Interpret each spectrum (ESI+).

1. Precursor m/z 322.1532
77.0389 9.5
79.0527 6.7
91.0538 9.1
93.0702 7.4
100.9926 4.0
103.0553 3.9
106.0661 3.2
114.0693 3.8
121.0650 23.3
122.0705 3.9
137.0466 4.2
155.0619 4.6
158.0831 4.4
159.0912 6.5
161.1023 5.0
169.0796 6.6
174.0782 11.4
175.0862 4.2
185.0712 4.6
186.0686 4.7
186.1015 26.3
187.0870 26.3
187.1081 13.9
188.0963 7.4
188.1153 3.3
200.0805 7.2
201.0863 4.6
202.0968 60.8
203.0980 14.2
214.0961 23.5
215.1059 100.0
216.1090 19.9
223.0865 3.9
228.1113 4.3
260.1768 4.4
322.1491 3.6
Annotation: Ion C19H20N3O2+, likely [M+H]+ of C19H19N3O2; structure open. Retention time: 1.4 min.
Ranked candidates for C19H19N3O2 [M+H]+: 0.30 Makaluvamine K, Cn1cc2c3c1C(=O)C(NCCc1ccc(O)cc1)=CC3=NCC2; 0.29 CN1CCC2=CN=C3C(=O)C(NCCc4ccc(O)cc4)=CC1=C23; 0.41 not listed
Peaks: 77.0389 C6H5+; 79.0527 C6H7+; 91.0538 C7H7+; 93.0702 C7H9+; 121.0650 C8H9O+; 159.0912 C10H11N2+; 175.0862 C10H11N2O+; 185.0712 C11H9N2O+; 186.1015 C11H12N3+; 187.0870 C11H11N2O+; 200.0805 C11H10N3O+; 202.0968 C11H12N3O+; 214.0961 C12H12N3O+; 215.1059 C14H15O2+; 228.1113 C13H14N3O+ loss of C6H6O

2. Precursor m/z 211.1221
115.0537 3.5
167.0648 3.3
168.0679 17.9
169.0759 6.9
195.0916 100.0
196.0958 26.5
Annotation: Ion C14H15N2+, likely [M+H]+ of C14H14N2; structure open. Retention time: 1.4 min.
Ranked candidates for C14H14N2 [M+H]+: 0.14 1-propan-2-yl-9H-pyrido[3,4-b]indole, CC(C)c1nccc2c1[nH]c1ccccc12; 0.86 not listed
Peaks: 169.0759 C11H9N2+ loss of C3H6; 195.0916 C13H11N2+ loss of CH4

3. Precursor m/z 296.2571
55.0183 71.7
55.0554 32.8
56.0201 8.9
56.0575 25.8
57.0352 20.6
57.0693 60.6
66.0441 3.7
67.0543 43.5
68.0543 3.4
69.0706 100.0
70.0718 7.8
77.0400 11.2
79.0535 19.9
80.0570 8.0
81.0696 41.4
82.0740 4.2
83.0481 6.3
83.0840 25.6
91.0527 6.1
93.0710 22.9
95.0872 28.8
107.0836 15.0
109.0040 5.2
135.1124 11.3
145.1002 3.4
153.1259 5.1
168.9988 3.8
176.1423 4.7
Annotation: Composition C18H34NO2+; not identified further. Retention time: 3.4 min.
Peaks: 55.0183 C3H3O+; 55.0554 C4H7+; 57.0693 C4H9+; 67.0543 C5H7+; 69.0706 C5H9+; 77.0400 C6H5+; 79.0535 C6H7+; 81.0696 C6H9+; 83.0481 C5H7O+; 83.0840 C6H11+; 91.0527 C7H7+; 93.0710 C7H9+; 153.1259 C10H17O+

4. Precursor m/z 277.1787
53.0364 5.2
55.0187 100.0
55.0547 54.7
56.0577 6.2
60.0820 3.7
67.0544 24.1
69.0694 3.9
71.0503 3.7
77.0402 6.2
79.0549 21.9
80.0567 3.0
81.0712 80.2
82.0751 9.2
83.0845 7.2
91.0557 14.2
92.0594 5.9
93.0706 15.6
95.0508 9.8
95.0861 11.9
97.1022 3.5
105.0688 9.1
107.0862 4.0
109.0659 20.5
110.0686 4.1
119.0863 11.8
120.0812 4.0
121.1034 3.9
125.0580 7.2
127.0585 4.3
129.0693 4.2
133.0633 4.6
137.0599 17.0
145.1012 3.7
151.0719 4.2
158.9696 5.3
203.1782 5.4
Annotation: Composition C17H25O3+; not identified further. Retention time: 3.2 min.
Peaks: 55.0187 C3H3O+; 55.0547 C4H7+; 67.0544 C5H7+; 79.0549 C6H7+; 81.0712 C6H9+; 83.0845 C6H11+; 93.0706 C7H9+; 95.0861 C7H11+; 105.0688 C8H9+; 107.0862 C8H11+; 109.0659 C7H9O+; 119.0863 C9H11+; 129.0693 C10H9+; 133.0633 C9H9O+; 137.0599 C8H9O2+; 203.1782 C15H23+ loss of C2H2O3

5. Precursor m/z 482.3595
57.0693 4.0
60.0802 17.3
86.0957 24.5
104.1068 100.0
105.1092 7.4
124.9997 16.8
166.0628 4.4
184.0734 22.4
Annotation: Lipid LPC O-16:0 (C24H52NO6P, [M+H]+), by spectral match. Belongs to ether lysophosphatidylcholine. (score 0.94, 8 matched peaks). Retention time: 3.8 min.
Peaks: 57.0693 C4H9+; 60.0802 C3H10N+; 86.0957 C5H12N+; 104.1068 C5H14NO+; 124.9997 C2H6O4P+; 184.0734 C5H15NO4P+

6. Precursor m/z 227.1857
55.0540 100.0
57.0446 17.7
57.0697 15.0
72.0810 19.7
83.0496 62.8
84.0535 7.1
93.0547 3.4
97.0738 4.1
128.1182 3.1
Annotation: Ion C11H23N4O+, likely [M+H]+ of C11H22N4O; structure open. Retention time: 0.8 min.
Peaks: 55.0540 C4H7+; 57.0446 C2H5N2+; 57.0697 C4H9+; 72.0810 C4H10N+; 83.0496 C5H7O+

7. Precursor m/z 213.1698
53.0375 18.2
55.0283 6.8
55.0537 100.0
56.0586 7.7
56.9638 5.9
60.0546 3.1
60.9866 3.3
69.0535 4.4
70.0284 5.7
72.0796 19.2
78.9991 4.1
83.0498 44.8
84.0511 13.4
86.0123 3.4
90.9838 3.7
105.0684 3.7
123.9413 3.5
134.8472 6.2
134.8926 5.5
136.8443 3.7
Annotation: Ion C10H21N4O+, likely [M+H]+ of C10H20N4O; structure open. Retention time: 0.8 min.
Ranked candidates for C10H20N4O [M+H]+: 0.13 CC(C)=CC(=O)NCCCCNC(=N)N (in silico); 0.09 CC=C(C)C(=O)NCCCCNC(=N)N (in silico); 0.78 not listed
Peaks: 53.0375 C4H5+; 55.0283 C2H3N2+; 55.0537 C4H7+; 70.0284 C3H4NO+; 72.0796 C4H10N+; 83.0498 C5H7O+

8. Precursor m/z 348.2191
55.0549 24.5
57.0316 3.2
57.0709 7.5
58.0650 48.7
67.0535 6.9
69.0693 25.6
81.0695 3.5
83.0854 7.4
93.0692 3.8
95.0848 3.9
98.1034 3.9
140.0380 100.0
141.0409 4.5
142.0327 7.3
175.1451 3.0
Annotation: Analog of FA 14:1 amide of taurine; mass difference +14.0157, +CH2. Formula C17H33NO4S, [M+H]+. The formula is firmer than the structure. Retention time: 2.1 min.
Peaks: 55.0549 C4H7+; 57.0709 C4H9+; 67.0535 C5H7+; 69.0693 C5H9+; 81.0695 C6H9+; 83.0854 C6H11+; 93.0692 C7H9+; 95.0848 C7H11+; 140.0380 C3H10NO3S+

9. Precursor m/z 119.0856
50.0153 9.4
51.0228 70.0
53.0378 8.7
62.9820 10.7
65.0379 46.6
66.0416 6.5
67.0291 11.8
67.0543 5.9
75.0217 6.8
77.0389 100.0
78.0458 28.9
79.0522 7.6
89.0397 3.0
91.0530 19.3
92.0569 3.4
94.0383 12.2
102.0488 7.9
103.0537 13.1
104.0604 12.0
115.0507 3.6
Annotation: Composition C9H11+; not identified further. Retention time: 2.8 min.
Peaks: 51.0228 C4H3+ loss of C5H8; 53.0378 C4H5+ loss of C5H6; 65.0379 C5H5+ loss of C4H6; 67.0543 C5H7+ loss of C4H4; 77.0389 C6H5+ loss of C3H6; 91.0530 C7H7+ loss of C2H4; 103.0537 C8H7+ loss of CH4

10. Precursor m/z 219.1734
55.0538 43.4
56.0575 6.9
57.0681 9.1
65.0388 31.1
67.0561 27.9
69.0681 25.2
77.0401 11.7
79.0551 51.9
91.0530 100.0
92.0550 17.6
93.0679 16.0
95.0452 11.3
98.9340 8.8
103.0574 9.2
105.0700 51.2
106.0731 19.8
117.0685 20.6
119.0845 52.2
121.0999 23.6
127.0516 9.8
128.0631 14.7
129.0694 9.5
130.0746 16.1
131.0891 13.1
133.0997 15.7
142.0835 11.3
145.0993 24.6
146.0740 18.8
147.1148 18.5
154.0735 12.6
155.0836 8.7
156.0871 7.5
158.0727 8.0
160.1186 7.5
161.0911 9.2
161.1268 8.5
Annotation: Composition C15H23O+; not identified further. Retention time: 2.2 min.
Ranked candidates for C15H24O2 [M+H-H2O]+: 0.30 3,5-Di-tert-butyl-4-hydroxybenzyl alcohol, CC(C)(C)c1cc(CO)cc(C(C)(C)C)c1O; 0.70 not listed
Peaks: 55.0538 C4H7+; 65.0388 C5H5+; 79.0551 C6H7+; 91.0530 C7H7+; 105.0700 C8H9+; 117.0685 C9H9+; 119.0845 C9H11+; 121.0999 C9H13+ loss of C6H10O; 133.0997 C10H13+ loss of C5H10O

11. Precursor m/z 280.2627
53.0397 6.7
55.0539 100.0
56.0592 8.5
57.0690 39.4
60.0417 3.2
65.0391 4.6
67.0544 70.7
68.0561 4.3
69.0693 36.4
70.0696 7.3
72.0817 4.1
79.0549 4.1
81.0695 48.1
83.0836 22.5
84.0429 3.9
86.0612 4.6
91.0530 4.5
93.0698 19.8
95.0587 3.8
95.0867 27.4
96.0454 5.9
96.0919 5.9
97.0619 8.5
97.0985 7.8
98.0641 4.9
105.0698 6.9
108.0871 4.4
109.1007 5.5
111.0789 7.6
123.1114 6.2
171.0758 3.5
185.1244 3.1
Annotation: Composition C18H34NO+; not identified further. Retention time: 3.2 min.
Peaks: 53.0397 C4H5+; 55.0539 C4H7+; 57.0690 C4H9+; 65.0391 C5H5+; 67.0544 C5H7+; 69.0693 C5H9+; 72.0817 C4H10N+; 79.0549 C6H7+; 81.0695 C6H9+; 86.0612 C4H8NO+; 91.0530 C7H7+; 93.0698 C7H9+; 95.0867 C7H11+; 96.0454 C5H6NO+; 105.0698 C8H9+; 109.1007 C8H13+; 111.0789 C7H11O+

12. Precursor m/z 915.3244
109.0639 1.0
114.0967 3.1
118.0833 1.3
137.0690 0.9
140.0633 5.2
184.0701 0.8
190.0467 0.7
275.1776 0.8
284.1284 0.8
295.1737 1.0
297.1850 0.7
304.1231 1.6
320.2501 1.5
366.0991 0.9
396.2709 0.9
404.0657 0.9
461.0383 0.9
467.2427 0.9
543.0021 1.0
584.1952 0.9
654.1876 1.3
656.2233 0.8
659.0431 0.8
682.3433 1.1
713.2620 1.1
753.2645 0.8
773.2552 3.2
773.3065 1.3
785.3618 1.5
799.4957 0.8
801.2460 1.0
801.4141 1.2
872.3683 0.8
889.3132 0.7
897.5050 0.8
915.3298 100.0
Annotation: Unassigned. Retention time: 2.7 min.

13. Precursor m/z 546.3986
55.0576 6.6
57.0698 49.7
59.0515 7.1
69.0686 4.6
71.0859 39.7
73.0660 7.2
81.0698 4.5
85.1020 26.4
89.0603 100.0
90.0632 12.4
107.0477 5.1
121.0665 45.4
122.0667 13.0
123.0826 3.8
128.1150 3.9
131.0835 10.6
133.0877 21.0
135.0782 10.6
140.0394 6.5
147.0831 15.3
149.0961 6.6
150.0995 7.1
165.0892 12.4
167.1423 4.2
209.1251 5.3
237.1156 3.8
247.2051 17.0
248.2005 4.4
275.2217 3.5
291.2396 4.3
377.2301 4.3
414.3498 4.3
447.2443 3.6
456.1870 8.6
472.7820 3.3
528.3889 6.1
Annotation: Composition C29H56NO8+; not identified further. Retention time: 3.5 min.
Peaks: 57.0698 C4H9+; 69.0686 C5H9+; 71.0859 C5H11+; 73.0660 C4H9O+; 81.0698 C6H9+; 85.1020 C6H13+; 107.0477 C7H7O+; 149.0961 C10H13O+; 167.1423 C11H19O+; 247.2051 C17H27O+; 248.2005 C16H26NO+; 528.3889 C29H54NO7+ loss of H2O

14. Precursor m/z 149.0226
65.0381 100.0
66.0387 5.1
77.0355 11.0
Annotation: Composition C8H5O3+; not identified further. Retention time: 3.5 min.
Peaks: 65.0381 C5H5+ loss of C3O3

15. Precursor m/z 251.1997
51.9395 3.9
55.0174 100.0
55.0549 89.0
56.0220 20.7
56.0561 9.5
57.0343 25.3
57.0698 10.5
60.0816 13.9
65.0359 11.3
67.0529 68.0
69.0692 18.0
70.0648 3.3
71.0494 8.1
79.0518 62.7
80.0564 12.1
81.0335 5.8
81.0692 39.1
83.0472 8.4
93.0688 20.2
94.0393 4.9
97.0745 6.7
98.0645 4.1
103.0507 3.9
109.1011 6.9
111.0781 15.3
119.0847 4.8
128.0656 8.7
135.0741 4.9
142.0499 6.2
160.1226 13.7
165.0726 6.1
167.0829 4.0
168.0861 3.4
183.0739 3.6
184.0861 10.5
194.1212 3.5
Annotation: Composition C16H27O2+; not identified further. Retention time: 3.2 min.
Peaks: 55.0174 C3H3O+; 55.0549 C4H7+; 57.0343 C3H5O+; 57.0698 C4H9+; 67.0529 C5H7+; 69.0692 C5H9+; 71.0494 C4H7O+; 81.0335 C5H5O+; 81.0692 C6H9+; 93.0688 C7H9+; 109.1011 C8H13+; 119.0847 C9H11+

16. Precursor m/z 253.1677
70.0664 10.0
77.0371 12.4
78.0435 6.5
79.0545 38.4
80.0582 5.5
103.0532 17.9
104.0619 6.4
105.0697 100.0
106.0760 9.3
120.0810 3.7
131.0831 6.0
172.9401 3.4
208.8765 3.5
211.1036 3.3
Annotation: Composition C17H21N2+; not identified further. Retention time: 1.9 min.
Peaks: 70.0664 C4H8N+; 77.0371 C6H5+; 79.0545 C6H7+; 103.0532 C8H7+; 105.0697 C8H9+

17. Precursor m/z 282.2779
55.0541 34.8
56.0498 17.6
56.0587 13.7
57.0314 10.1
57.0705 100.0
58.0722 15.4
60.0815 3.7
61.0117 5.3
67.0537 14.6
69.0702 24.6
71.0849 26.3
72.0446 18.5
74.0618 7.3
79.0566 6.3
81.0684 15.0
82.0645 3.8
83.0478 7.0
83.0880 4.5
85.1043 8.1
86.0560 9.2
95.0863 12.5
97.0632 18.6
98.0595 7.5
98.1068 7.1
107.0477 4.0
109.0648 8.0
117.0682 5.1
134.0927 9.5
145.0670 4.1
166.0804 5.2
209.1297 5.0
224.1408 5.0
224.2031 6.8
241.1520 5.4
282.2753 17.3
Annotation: Composition C18H36NO+; not identified further. Retention time: 3.0 min.
Peaks: 55.0541 C4H7+; 56.0498 C3H6N+; 57.0705 C4H9+; 67.0537 C5H7+; 69.0702 C5H9+; 71.0849 C5H11+; 72.0446 C3H6NO+; 81.0684 C6H9+; 83.0478 C5H7O+; 95.0863 C7H11+; 97.0632 C6H9O+; 98.0595 C5H8NO+; 109.0648 C7H9O+

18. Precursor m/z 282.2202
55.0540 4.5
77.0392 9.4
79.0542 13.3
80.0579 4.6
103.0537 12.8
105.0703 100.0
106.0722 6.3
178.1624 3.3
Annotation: Composition C20H28N+; not identified further. Retention time: 2.6 min.
Peaks: 55.0540 C4H7+; 77.0392 C6H5+; 79.0542 C6H7+; 103.0537 C8H7+; 105.0703 C8H9+

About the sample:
Study organism: Marine sponges, algae and tunicates
Study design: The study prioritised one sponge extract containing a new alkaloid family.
Extract: n-BuOH partition of EtOH extract
Method: UPLC-QTOF MS/MS, Agilent 6545
Material: marine sponge n-BuOH extract
Project: Marine Specimens Lab
Repository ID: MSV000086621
